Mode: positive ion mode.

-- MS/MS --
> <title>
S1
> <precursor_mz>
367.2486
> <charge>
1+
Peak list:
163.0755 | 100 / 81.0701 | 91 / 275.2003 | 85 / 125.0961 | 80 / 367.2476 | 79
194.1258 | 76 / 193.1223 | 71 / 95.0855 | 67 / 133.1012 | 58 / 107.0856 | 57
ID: Peaks explained: 275.2003 C18H27O2+, 163.0755 C10H11O2+, 81.0701 C6H9+. The ion is C21H35O5+. RT = 3.8 min

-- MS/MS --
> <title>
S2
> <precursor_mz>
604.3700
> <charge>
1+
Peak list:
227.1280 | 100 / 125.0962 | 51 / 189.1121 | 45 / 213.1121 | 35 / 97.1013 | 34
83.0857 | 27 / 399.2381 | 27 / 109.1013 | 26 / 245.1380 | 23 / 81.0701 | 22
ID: Fragments: 227.1280 C12H19O4+, 125.0962 C8H13O+. Ion C30H54NO11+, likely [M+NH4]+ of C30H50O11; structure open. Class: Glycerolipids. RT = 3.8 min

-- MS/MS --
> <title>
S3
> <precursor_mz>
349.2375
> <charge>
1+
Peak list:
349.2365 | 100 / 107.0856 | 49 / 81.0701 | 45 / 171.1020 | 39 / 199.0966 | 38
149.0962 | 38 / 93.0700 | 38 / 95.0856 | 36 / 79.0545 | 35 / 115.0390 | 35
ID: Fragment formulas: 107.0856 C8H11+, 81.0701 C6H9+. The ion is C21H33O4+. RT = 3.8 min

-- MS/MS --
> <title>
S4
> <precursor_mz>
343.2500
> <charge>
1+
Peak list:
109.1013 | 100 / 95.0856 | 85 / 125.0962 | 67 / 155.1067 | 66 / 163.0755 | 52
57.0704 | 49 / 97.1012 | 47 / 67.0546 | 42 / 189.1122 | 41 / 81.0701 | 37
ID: Main product ions: 163.0755 C10H11O2+, 155.1067 C9H15O2+, 125.0962 C8H13O+, 109.1013 C8H13+, 95.0856 C7H11+, 57.0704 C4H9+. The ion is C19H35O5+. RT = 3.8 min

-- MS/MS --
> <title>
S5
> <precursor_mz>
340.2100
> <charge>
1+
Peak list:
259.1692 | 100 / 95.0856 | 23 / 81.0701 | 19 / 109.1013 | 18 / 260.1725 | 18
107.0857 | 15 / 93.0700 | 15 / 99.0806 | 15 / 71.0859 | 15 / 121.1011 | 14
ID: Fragment formulas: 259.1692 C17H23O2+, 95.0856 C7H11+. Ion C18H30NO5+, likely [M+NH4]+ of C18H26O5; structure open. RT = 3.8 min

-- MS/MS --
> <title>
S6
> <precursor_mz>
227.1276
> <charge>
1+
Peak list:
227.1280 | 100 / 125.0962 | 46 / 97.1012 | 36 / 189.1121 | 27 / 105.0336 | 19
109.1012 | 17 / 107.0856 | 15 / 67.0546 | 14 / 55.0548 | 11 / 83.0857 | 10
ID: Main product ions: 125.0962 C8H13O+, 97.1012 C7H13+. The ion is C12H19O4+. May be an in-source fragment. RT = 3.9 min

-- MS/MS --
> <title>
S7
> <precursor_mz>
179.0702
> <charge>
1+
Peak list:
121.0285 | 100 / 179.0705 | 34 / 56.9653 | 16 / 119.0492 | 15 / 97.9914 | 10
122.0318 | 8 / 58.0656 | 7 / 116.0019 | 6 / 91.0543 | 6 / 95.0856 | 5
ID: Peaks explained: 121.0285 C7H5O2+, 119.0492 C8H7O+, 95.0856 C7H11+, 91.0543 C7H7+. The ion is C10H11O3+. RT = 3.8 min

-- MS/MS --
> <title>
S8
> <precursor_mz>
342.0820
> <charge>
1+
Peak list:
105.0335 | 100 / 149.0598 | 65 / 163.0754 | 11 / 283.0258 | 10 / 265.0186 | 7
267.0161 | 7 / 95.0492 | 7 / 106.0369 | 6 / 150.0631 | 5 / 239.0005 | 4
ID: No annotation. RT = 3.9 min

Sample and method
Organism: Homo sapiens
Acquired on: Q Exactive
Study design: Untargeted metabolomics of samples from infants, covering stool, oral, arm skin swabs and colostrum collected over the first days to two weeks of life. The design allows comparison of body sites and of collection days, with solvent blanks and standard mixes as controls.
Extract: ethanol-water (9:1)
Time: day 1
Method: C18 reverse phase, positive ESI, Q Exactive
Material: arm skin swab
